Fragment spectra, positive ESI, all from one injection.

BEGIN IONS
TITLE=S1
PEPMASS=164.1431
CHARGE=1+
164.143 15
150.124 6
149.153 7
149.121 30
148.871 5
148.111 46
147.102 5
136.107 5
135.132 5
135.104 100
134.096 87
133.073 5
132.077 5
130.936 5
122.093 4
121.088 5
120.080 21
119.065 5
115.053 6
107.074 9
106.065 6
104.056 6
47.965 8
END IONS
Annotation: C11H18N+; most likely C11H17N as [M+H]+. No structure assigned. Estimated probability 0.95. tR 9.6 min.
Fragment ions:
- 106.065: C7H8N+ (C4H10 lost)
- 120.080: C8H10N+ (C3H8 lost)
- 134.096: C9H12N+ (C2H6 lost)
- 148.111: C10H14N+ (CH4 lost)
- 164.143: C11H18N+ precursor

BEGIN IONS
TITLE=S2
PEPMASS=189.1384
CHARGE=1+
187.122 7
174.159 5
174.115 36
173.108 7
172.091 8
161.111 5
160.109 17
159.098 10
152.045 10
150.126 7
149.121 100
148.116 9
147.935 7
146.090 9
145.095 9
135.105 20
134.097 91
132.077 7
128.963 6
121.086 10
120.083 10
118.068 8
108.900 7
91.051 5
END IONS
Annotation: Composition C12H17N2+; not identified further. Estimated probability 0.99. tR 10.5 min.
Fragment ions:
- 134.097: C9H12N+ (C3H5N lost)
- 173.108: C11H13N2+ (CH4 lost)

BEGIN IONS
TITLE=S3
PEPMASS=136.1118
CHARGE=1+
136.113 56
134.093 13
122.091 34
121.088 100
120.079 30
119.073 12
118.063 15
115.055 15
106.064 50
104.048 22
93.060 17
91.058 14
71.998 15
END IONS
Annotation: Composition C9H14N+; not identified further. Estimated probability 0.92. tR 7.0 min.
Fragment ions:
- 106.064: C7H8N+ (C2H6 lost)
- 120.079: C8H10N+ (CH4 lost)
- 136.113: C9H14N+ precursor

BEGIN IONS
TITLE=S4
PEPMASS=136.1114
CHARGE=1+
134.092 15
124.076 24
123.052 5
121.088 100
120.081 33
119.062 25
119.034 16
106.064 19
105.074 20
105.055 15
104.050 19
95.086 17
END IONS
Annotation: Composition C9H14N+; not identified further. Estimated probability 0.98. tR 6.4 min.
Fragment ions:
- 95.086: C7H11+ (C2H3N lost)
- 106.064: C7H8N+ (C2H6 lost)
- 120.081: C8H10N+ (CH4 lost)

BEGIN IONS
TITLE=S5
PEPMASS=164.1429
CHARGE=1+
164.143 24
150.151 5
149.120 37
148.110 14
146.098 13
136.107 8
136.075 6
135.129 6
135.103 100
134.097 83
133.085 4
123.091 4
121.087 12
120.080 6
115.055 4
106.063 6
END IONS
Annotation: C11H18N+; most likely C11H17N as [M+H]+. No structure assigned. Estimated probability 0.95. tR 10.2 min.
Fragment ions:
- 106.063: C7H8N+ (C4H10 lost)
- 120.080: C8H10N+ (C3H8 lost)
- 134.097: C9H12N+ (C2H6 lost)
- 164.143: C11H18N+ precursor

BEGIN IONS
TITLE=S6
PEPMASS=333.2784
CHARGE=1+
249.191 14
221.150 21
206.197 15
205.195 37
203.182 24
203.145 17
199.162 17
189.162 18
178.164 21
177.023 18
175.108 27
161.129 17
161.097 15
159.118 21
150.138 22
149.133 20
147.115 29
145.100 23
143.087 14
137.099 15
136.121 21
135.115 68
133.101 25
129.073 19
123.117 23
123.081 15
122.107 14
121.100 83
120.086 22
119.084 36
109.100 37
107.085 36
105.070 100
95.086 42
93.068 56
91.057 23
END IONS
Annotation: Composition C22H37O2+; not identified further. Estimated probability 0.99. tR 8.4 min.
Fragment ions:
- 95.086: C7H11+
- 105.070: C8H9+
- 107.085: C8H11+
- 109.100: C8H13+
- 119.084: C9H11+
- 121.100: C9H13+
- 123.081: C8H11O+
- 123.117: C9H15+
- 133.101: C10H13+
- 135.115: C10H15+ (C12H22O2 lost)
- 143.087: C11H11+ (C11H26O2 lost)
- 145.100: C11H13+ (C11H24O2 lost)
- 149.133: C11H17+ (C11H20O2 lost)
- 159.118: C12H15+ (C10H22O2 lost)
- 161.097: C11H13O+ (C11H24O lost)
- 189.162: C14H21+ (C8H16O2 lost)
- 203.145: C14H19O+ (C8H18O lost)
- 203.182: C15H23+ (C7H14O2 lost)
- 205.195: C15H25+ (C7H12O2 lost)

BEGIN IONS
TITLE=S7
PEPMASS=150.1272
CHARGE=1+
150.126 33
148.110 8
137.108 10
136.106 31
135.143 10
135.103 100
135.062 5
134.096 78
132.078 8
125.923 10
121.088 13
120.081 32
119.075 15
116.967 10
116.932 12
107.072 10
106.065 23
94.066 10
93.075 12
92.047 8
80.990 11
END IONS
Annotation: Composition C10H16N+; not identified further. Estimated probability 1.00. tR 2.2 min.
Fragment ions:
- 94.066: C6H8N+ (C4H8 lost)
- 106.065: C7H8N+ (C3H8 lost)
- 120.081: C8H10N+ (C2H6 lost)
- 134.096: C9H12N+ (CH4 lost)
- 150.126: C10H16N+ precursor

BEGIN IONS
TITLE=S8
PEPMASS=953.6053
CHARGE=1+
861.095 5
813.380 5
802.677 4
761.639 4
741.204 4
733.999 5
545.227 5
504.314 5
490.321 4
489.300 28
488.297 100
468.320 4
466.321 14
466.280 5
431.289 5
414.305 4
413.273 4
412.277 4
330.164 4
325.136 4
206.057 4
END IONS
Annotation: Composition C52H86N2NaO12+; not identified further. Estimated probability 1.00. tR 4.7 min.
Fragment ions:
- 206.057: C12H9NNaO+
- 545.227: C22H38N2NaO12+

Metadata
Organism or sample type: Acropora yongei
Acquired on: maXis
Preparation in this study: Coral tissue extracted in 70% methanol, amitriptyline standard added, methanol blanks on 96-well plates; UPLC C18 with maXis Q-TOF, positive ESI, data-dependent MS/MS.
Run details: material: coral tissue extract; extract: 70% methanol; method: C18 UPLC, positive ESI, maXis Q-TOF
Data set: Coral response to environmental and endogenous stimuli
Keywords: coral, bleaching, growth, ontogeny
